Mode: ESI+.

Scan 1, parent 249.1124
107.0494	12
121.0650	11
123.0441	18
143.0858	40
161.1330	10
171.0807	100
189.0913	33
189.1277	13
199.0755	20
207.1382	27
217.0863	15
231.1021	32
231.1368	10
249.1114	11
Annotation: The ion is C14H17O4+. tR 7.4 min.
Fragment ions: 107.0494: C7H7O+ (loss of C7H10O3) | 121.0650: C8H9O+ (loss of C6H8O3) | 123.0441: C7H7O2+ (loss of C7H10O2) | 143.0858: C11H11+ (loss of C3H6O4) | 161.1330: C12H17+ (loss of C2O4) | 171.0807: C12H11O+ (loss of C2H6O3) | 189.0913: C12H13O2+ (loss of C2H4O2) | 199.0755: C13H11O2+ (loss of CH6O2) | 217.0863: C13H13O3+ (loss of CH4O) | 231.1021: C14H15O3+ (loss of H2O) | 249.1114: precursor

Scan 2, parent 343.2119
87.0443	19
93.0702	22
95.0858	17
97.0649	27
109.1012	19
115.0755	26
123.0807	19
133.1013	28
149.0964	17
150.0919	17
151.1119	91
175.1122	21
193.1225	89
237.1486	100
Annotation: Ion C18H31O6+, likely [M+H]+ of C18H30O6; structure open. tR 7.4 min.
Candidates for C18H30O6 [M+H]+, with the chance of each: CCC=CCC1C(=O)CCC1CC(=O)OCCOCCOCCO (in silico) (0.10) | other (0.90)
Fragment ions: 87.0443: C4H7O2+ | 93.0702: C7H9+ | 95.0858: C7H11+ | 97.0649: C6H9O+ | 109.1012: C8H13+ | 115.0755: C6H11O2+ | 149.0964: C10H13O+ (loss of C8H18O5) | 151.1119: C10H15O+ (loss of C8H16O5) | 175.1122: C12H15O+ (loss of C6H16O5) | 193.1225: C12H17O2+ (loss of C6H14O4) | 237.1486: C14H21O3+ (loss of C4H10O3)

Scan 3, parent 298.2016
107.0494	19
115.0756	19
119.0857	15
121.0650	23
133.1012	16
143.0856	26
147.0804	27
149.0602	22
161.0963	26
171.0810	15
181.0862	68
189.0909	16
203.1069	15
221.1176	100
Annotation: Ion C16H28NO4+, likely [M+NH4]+ of C16H24O4; structure open. tR 7.4 min.
Fragment ions: 107.0494: C7H7O+ (loss of C9H21NO3) | 115.0756: C6H11O2+ (loss of C10H17NO2) | 119.0857: C9H11+ (loss of C7H17NO4) | 121.0650: C8H9O+ (loss of C8H19NO3) | 143.0856: C11H11+ (loss of C5H17NO4) | 147.0804: C10H11O+ (loss of C6H17NO3) | 149.0602: C9H9O2+ (loss of C7H19NO2) | 161.0963: C11H13O+ (loss of C5H15NO3) | 181.0862: C10H13O3+ (loss of C6H15NO) | 203.1069: C13H15O2+ (loss of C3H13NO2) | 221.1176: C13H17O3+ (loss of C3H11NO)

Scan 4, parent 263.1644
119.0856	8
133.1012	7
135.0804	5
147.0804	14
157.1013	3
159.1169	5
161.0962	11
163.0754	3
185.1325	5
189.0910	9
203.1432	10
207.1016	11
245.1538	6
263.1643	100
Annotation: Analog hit: Terrecyclic Acid | C=C1C(=O)CC2C3CCC(C(=O)O)C12CC3(C)C | [M+H]+ | delta +14.0157 | +CH2. 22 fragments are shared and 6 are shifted. That gives C16H22O3 ([M+H]+). The formula is firmer than the structure. tR 7.4 min.
Fragment ions: 119.0856: C9H11+ (loss of C7H12O3) | 147.0804: C10H11O+ (loss of C6H12O2) | 157.1013: C12H13+ (loss of C4H10O3) | 159.1169: C12H15+ (loss of C4H8O3) | 161.0962: C11H13O+ (loss of C5H10O2) | 185.1325: C14H17+ (loss of C2H6O3) | 189.0910: C12H13O2+ (loss of C4H10O) | 203.1432: C14H19O+ (loss of C2H4O2) | 207.1016: C12H15O3+ (loss of C4H8) | 245.1538: C16H21O2+ (loss of H2O) | 263.1643: precursor

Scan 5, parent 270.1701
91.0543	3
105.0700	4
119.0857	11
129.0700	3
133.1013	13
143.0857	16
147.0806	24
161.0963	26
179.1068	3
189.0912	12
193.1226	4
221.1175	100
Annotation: Ion C14H24NO4+, likely [M+NH4]+ of C14H20O4; structure open. tR 7.4 min.
Fragment ions: 119.0857: C9H11+ (loss of C5H13NO4) | 143.0857: C11H11+ (loss of C3H13NO4) | 147.0806: C10H11O+ (loss of C4H13NO3) | 161.0963: C11H13O+ (loss of C3H11NO3) | 189.0912: C12H13O2+ (loss of C2H11NO2) | 221.1175: C13H17O3+ (loss of CH7NO)

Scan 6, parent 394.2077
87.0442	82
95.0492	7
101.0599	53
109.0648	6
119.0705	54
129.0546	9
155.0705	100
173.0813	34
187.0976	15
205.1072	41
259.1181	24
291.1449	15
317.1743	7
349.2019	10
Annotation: Ion C17H32NO9+, likely [M+NH4]+ of C17H28O9; structure open. Class: Carboxylic acids and derivatives. tR 7.4 min.
Fragment ions: 87.0442: C4H7O2+ | 95.0492: C6H7O+ | 101.0599: C5H9O2+ | 109.0648: C7H9O+ | 119.0705: C5H11O3+ | 129.0546: C6H9O3+ | 155.0705: C8H11O3+ | 173.0813: C8H13O4+ | 187.0976: C9H15O4+ | 205.1072: C9H17O5+ (loss of C8H15NO4) | 259.1181: C12H19O6+ (loss of C5H13NO3) | 291.1449: C13H23O7+ (loss of C4H9NO2)

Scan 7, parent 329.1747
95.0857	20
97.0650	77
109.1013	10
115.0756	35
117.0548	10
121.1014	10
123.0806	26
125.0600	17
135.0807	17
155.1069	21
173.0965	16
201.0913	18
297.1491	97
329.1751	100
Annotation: The ion is C20H25O4+. tR 7.5 min.
Fragment ions: 95.0857: C7H11+ | 97.0650: C6H9O+ | 109.1013: C8H13+ | 115.0756: C6H11O2+ | 117.0548: C5H9O3+ | 125.0600: C7H9O2+ | 135.0807: C9H11O+ (loss of C11H14O3) | 155.1069: C9H15O2+ (loss of C11H10O2) | 173.0965: C12H13O+ (loss of C8H12O3) | 201.0913: C13H13O2+ (loss of C7H12O2) | 297.1491: C19H21O3+ (loss of CH4O) | 329.1751: precursor

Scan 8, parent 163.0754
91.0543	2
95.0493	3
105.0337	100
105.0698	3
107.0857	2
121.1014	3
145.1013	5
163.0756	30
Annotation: The ion is C10H11O2+. tR 7.5 min.
Fragment ions: 105.0337: C7H5O+ (loss of C3H6O) | 163.0756: precursor

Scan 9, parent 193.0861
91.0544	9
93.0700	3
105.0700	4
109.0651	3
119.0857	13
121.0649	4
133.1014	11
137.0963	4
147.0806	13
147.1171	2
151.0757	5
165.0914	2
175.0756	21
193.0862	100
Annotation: The ion is C11H13O3+. tR 7.5 min.
Fragment ions: 91.0544: C7H7+ (loss of C4H6O3) | 93.0700: C7H9+ (loss of C4H4O3) | 105.0700: C8H9+ (loss of C3H4O3) | 109.0651: C7H9O+ (loss of C4H4O2) | 119.0857: C9H11+ (loss of C2H2O3) | 121.0649: C8H9O+ (loss of C3H4O2) | 137.0963: C9H13O+ (loss of C2O2) | 147.0806: C10H11O+ (loss of CH2O2) | 151.0757: C9H11O2+ (loss of C2H2O) | 165.0914: C10H13O2+ (loss of CO) | 175.0756: C11H11O2+ (loss of H2O) | 193.0862: precursor

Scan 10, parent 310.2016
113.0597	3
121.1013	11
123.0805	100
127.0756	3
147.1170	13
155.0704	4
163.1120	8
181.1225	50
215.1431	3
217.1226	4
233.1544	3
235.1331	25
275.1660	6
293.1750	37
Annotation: Ion C17H28NO4+, likely [M+NH4]+ of C17H24O4; structure open. tR 7.5 min.
Fragment ions: 147.1170: C11H15+ (loss of C6H13NO4) | 155.0704: C8H11O3+ (loss of C9H17NO) | 163.1120: C11H15O+ (loss of C6H13NO3) | 181.1225: C11H17O2+ (loss of C6H11NO2) | 235.1331: C14H19O3+ (loss of C3H9NO) | 293.1750: C17H25O4+ (loss of NH3)

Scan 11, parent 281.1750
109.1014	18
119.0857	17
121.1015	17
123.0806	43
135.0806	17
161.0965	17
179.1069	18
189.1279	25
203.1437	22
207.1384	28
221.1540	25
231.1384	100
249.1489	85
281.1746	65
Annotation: The ion is C16H25O4+. tR 7.6 min.
Fragment ions: 109.1014: C8H13+ (loss of C8H12O4) | 119.0857: C9H11+ (loss of C7H14O4) | 135.0806: C9H11O+ (loss of C7H14O3) | 161.0965: C11H13O+ (loss of C5H12O3) | 179.1069: C11H15O2+ (loss of C5H10O2) | 189.1279: C13H17O+ (loss of C3H8O3) | 203.1437: C14H19O+ (loss of C2H6O3) | 207.1384: C13H19O2+ (loss of C3H6O2) | 221.1540: C14H21O2+ (loss of C2H4O2) | 231.1384: C15H19O2+ (loss of CH6O2) | 249.1489: C15H21O3+ (loss of CH4O) | 281.1746: precursor

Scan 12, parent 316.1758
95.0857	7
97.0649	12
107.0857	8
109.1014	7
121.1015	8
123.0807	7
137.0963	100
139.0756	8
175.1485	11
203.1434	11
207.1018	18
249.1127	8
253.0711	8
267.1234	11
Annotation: Ion C15H26NO6+, likely [M+NH4]+ of C15H22O6; structure open. tR 7.6 min.
Fragment ions: 95.0857: C7H11+ | 97.0649: C6H9O+ | 107.0857: C8H11+ | 109.1014: C8H13+ | 137.0963: C9H13O+ (loss of C6H13NO5) | 139.0756: C8H11O2+ (loss of C7H15NO4) | 175.1485: C13H19+ (loss of C2H7NO6) | 203.1434: C14H19O+ (loss of CH7NO5) | 207.1018: C12H15O3+ (loss of C3H11NO3) | 249.1127: C14H17O4+ (loss of CH9NO2) | 267.1234: C14H19O5+ (loss of CH7NO)

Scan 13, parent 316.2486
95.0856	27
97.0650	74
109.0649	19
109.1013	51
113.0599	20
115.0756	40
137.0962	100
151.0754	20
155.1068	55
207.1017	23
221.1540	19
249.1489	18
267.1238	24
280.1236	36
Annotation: Ion C17H34NO4+, likely [M+NH4]+ of C17H30O4; structure open. tR 7.6 min.
Fragment ions: 95.0856: C7H11+ | 97.0650: C6H9O+ | 109.0649: C7H9O+ | 109.1013: C8H13+ | 113.0599: C6H9O2+ | 115.0756: C6H11O2+ | 137.0962: C9H13O+ (loss of C8H21NO3) | 151.0754: C9H11O2+ (loss of C8H23NO2) | 155.1068: C9H15O2+ (loss of C8H19NO2) | 221.1540: C14H21O2+ (loss of C3H13NO2)

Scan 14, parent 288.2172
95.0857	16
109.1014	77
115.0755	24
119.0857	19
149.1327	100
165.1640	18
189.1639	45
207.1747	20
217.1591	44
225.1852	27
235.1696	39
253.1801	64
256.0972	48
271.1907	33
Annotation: The ion is C15H30NO4+. tR 7.6 min.
Fragment ions: 95.0857: C7H11+ (loss of C8H19NO4) | 109.1014: C8H13+ (loss of C7H17NO4) | 115.0755: C6H11O2+ (loss of C9H19NO2) | 119.0857: C9H11+ (loss of C6H19NO4) | 149.1327: C11H17+ (loss of C4H13NO4) | 165.1640: C12H21+ (loss of C3H9NO4) | 189.1639: C14H21+ (loss of CH9NO4) | 207.1747: C14H23O+ (loss of CH7NO3) | 217.1591: C15H21O+ (loss of H9NO3) | 225.1852: C14H25O2+ (loss of CH5NO2) | 235.1696: C15H23O2+ (loss of 2 H2O + NH3) | 253.1801: C15H25O3+ (loss of H2O + NH3) | 271.1907: C15H27O4+ (loss of NH3)

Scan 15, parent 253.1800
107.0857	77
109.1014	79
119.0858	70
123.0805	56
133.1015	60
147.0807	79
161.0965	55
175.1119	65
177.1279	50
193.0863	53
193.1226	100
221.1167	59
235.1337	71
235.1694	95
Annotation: The ion is C15H25O3+. Co-elutes with scan 14, which gives this ion as a fragment: possibly formed in the source. tR 7.6 min.
Fragment ions: 107.0857: C8H11+ (loss of C7H14O3) | 109.1014: C8H13+ (loss of C7H12O3) | 119.0858: C9H11+ (loss of C6H14O3) | 175.1119: C12H15O+ (loss of C3H10O2) | 177.1279: C12H17O+ (loss of C3H8O2) | 193.1226: C12H17O2+ (loss of C3H8O) | 235.1694: C15H23O2+ (loss of H2O)

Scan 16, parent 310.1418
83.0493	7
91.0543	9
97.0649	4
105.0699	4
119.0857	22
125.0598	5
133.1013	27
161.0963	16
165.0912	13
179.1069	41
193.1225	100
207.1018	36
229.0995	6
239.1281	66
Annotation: The ion is C13H25ClNO5+. tR 7.6 min.
Fragment ions: 83.0493: C5H7O+ | 91.0543: C7H7+ | 97.0649: C6H9O+ | 119.0857: C9H11+ (loss of C4H14ClNO5) | 125.0598: C7H9O2+ (loss of C6H16ClNO3) | 161.0963: C11H13O+ (loss of C2H12ClNO4) | 165.0912: C10H13O2+ (loss of C3H12ClNO3) | 179.1069: C11H15O2+ (loss of C2H10ClNO3) | 193.1225: C12H17O2+ (loss of CH8ClNO3) | 229.0995: C12H18ClO2+ (loss of CH7NO3)

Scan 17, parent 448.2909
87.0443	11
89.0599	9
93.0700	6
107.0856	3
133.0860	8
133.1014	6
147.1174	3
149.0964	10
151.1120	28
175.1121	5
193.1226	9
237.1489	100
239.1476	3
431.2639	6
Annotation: Ion C22H42NO8+, likely [M+NH4]+ of C22H38O8; structure open. tR 7.6 min.
Candidates for C22H38O8 [M+NH4]+, with the chance of each: CCC=CCC1C(=O)CCC1CC(=O)OCCOCCOCCOCCOCCO (in silico) (0.13) | other (0.87)
Fragment ions: 87.0443: C4H7O2+ | 89.0599: C4H9O2+ | 93.0700: C7H9+ | 149.0964: C10H13O+ | 151.1120: C10H15O+ | 175.1121: C12H15O+ | 193.1226: C12H17O2+ | 237.1489: C14H21O3+ | 431.2639: C22H39O8+ (loss of NH3)

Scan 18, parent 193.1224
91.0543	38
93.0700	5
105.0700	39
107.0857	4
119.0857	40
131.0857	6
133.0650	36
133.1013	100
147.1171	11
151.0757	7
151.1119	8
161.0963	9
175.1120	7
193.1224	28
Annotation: The ion is C12H17O2+. Possibly an in-source product of scan 15. tR 7.6 min.
Fragment ions: 91.0543: C7H7+ (loss of C5H10O2) | 93.0700: C7H9+ (loss of C5H8O2) | 105.0700: C8H9+ (loss of C4H8O2) | 119.0857: C9H11+ (loss of C3H6O2) | 131.0857: C10H11+ (loss of C2H6O2) | 133.0650: C9H9O+ (loss of C3H8O) | 147.1171: C11H15+ (loss of CH2O2) | 151.0757: C9H11O2+ (loss of C3H6) | 151.1119: C10H15O+ (loss of C2H2O) | 161.0963: C11H13O+ (loss of CH4O) | 175.1120: C12H15O+ (loss of H2O) | 193.1224: precursor

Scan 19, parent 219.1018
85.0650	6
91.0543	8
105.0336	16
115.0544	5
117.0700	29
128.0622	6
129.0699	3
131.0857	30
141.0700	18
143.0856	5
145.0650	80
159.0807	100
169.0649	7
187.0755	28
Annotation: The ion is C13H15O3+. tR 7.7 min.
Fragment ions: 85.0650: C5H9O+ (loss of C8H6O2) | 91.0543: C7H7+ (loss of C6H8O3) | 105.0336: C7H5O+ (loss of C6H10O2) | 115.0544: C9H7+ (loss of C4H8O3) | 117.0700: C9H9+ (loss of C4H6O3) | 131.0857: C10H11+ (loss of C3H4O3) | 141.0700: C11H9+ (loss of C2H6O3) | 143.0856: C11H11+ (loss of C2H4O3) | 145.0650: C10H9O+ (loss of C3H6O2) | 159.0807: C11H11O+ (loss of C2H4O2) | 169.0649: C12H9O+ (loss of CH6O2) | 187.0755: C12H11O2+ (loss of CH4O)

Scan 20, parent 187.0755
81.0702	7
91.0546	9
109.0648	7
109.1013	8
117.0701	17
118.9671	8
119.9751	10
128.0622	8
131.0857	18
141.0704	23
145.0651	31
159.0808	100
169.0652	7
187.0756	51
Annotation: The ion is C12H11O2+. Possibly an in-source product of scan 19. tR 7.7 min.
Fragment ions: 91.0546: C7H7+ (loss of C5H4O2) | 117.0701: C9H9+ (loss of C3H2O2) | 131.0857: C10H11+ (loss of C2O2) | 141.0704: C11H9+ (loss of CH2O2) | 145.0651: C10H9O+ (loss of C2H2O) | 159.0808: C11H11O+ (loss of CO) | 169.0652: C12H9O+ (loss of H2O) | 187.0756: precursor

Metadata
Organism: Pseudo-nitzschia cuspidata
MS platform: Q Exactive
Study design: Cultures of the diatom Pseudo-nitzschia cuspidata treated with jasmonic acid were analysed by LC-MS on a Q Exactive, alongside domoic acid and related standards, blanks and QC runs.
Sample metadata: treatment: jasmonic acid; method: Q Exactive
Title: 220420 PcuspJA EnvMetabOrbi
MassIVE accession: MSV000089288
